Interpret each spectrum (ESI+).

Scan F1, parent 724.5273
79.0543 : 11% C6H7+
81.0700 : 24% C6H9+
83.0856 : 6% C6H11+
91.0544 : 17% C7H7+
93.0701 : 13% C7H9+
95.0857 : 16% C7H11+
97.0649 : 9% C6H9O+
97.1013 : 6% C7H13+
105.0701 : 14% C8H9+
107.0857 : 15% C8H11+
109.1014 : 9% C8H13+
117.0701 : 7% C9H9+
119.0857 : 19% C9H11+
121.1013 : 17% C9H13+
123.1169 : 5% C9H15+
129.0547 : 12% C6H9O3+
131.0856 : 10% C10H11+
133.1013 : 17% C10H13+
135.1171 : 9% C10H15+
143.0858 : 5% C11H11+
145.1015 : 8% C11H13+
147.1171 : 7% C11H15+
157.1015 : 8% C12H13+
159.1169 : 5% C12H15+
161.1326 : 6% C12H17+
171.1169 : 6% C13H15+
175.1484 : 5% C13H19+
201.1640 : 5% C15H21+
203.1799 : 25% C15H23+
266.2848 : 19% C18H36N+
269.2269 : 11% C20H29+
279.2689 : 15% C19H35O+
361.2741 : 100% C23H37O3+
362.2773 : 22%
364.2614 : 50% C18H39NO4P+
365.2649 : 9%
Assignment: Composition C41H75NO7P+; not identified further. Class: Glycerophospholipids.

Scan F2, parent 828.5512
86.0965 : 18% C5H12N+
146.9819 : 35% C2H5NaO4P+
513.2393 : 4% C27H39NaO6P+
623.5032 : 10%
624.5070 : 5%
645.4857 : 100%
646.4894 : 37%
769.4786 : 19% C43H71NaO8P+ (C3H9N lost)
770.4818 : 7%
828.5483 : 4% C46H80NNaO8P+ precursor
Assignment: Composition C46H80NNaO8P+; not identified further. Class: Glycerophospholipids.

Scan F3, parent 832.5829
79.0543 : 4% C6H7+
81.0701 : 4% C6H9+
86.0965 : 88% C5H12N+
91.0543 : 6% C7H7+
95.0858 : 2%
98.9843 : 14% H4O4P+
104.1072 : 4% C5H14NO+
124.9999 : 58% C2H6O4P+
146.9818 : 7%
184.0735 : 100% C5H15NO4P+
Assignment: [M+H]+ of PC 40:7, C48H82NO8P.

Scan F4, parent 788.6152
86.0964 : 4%
184.0733 : 100% C5H15NO4P+
185.0767 : 5%
Assignment: PC 36:1, C44H86NO8P, [M+H]+; phosphatidylcholine by its class-specific fragments.

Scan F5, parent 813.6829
86.0965 : 4% C5H12N+
124.9999 : 2%
184.0735 : 100% C5H15NO4P+
185.0770 : 7%
Assignment: [M+H]+ of SM 42:2;O2, C47H93N2O6P.

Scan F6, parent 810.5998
86.0965 : 85% C5H12N+
87.0998 : 3%
98.9842 : 14% H4O4P+
104.1070 : 5% C5H14NO+
124.9999 : 68% C2H6O4P+
184.0735 : 100% C5H15NO4P+
185.0767 : 4%
Assignment: Level 3: PC 38:4 | C46H84NO8P | [M+H]+.

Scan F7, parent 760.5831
86.0964 : 74% C5H12N+
98.9841 : 11% H4O4P+
104.1069 : 5% C5H14NO+
124.9997 : 58% C2H6O4P+
184.0732 : 100% C5H15NO4P+
Assignment: Level 3: PC 34:1 | C42H82NO8P | [M+H]+. Only the total of carbons and double bonds is known.

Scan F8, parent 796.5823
86.0965 : 4%
184.0733 : 100% C5H15NO4P+
Assignment: Best ion formula, uncertain: C45H83NO8P+.

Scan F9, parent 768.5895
86.0965 : 4%
184.0735 : 100% C5H15NO4P+
185.0768 : 3%
Assignment: ether phosphatidylcholine; PC O-36:4; C44H82NO7P; [M+H]+.

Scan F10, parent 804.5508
86.0965 : 21% C5H12N+
146.9819 : 45% C2H5NaO4P+
184.0735 : 5%
313.2742 : 7% C19H37O3+
489.2380 : 4%
599.5039 : 10%
600.5067 : 3%
621.4856 : 100%
622.4891 : 30%
745.4783 : 25% C41H71NaO8P+ (C3H9N lost)
746.4816 : 8%
804.5518 : 9% C44H80NNaO8P+ precursor
Assignment: Likely formula C44H80NO8P ([M+Na]+, ion C44H80NNaO8P+). Class: Glycerophospholipids.

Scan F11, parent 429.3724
81.0699 : 3%
83.0856 : 2%
85.1013 : 6% C6H13+
86.0965 : 3%
95.0856 : 4% C7H11+
149.0963 : 5% C10H13O+
163.1119 : 19% C11H15O+
165.0911 : 100% C10H13O2+
175.1119 : 5% C12H15O+
177.0915 : 6% C11H13O2+
191.1071 : 7% C12H15O2+
201.1281 : 4%
205.1228 : 9% C13H17O2+
215.1434 : 3%
219.1380 : 7% C14H19O2+
233.1537 : 6% C15H21O2+
247.1695 : 4% C16H23O2+
261.1850 : 2%
275.2010 : 3%
289.2170 : 3%
303.2332 : 4%
339.2203 : 2%
367.1946 : 7%
373.3105 : 3%
401.3415 : 3%
411.3622 : 3%
429.3729 : 50% C29H49O2+ precursor
Assignment: Composition C29H49O2+; not identified further. Class: Prenol lipids.
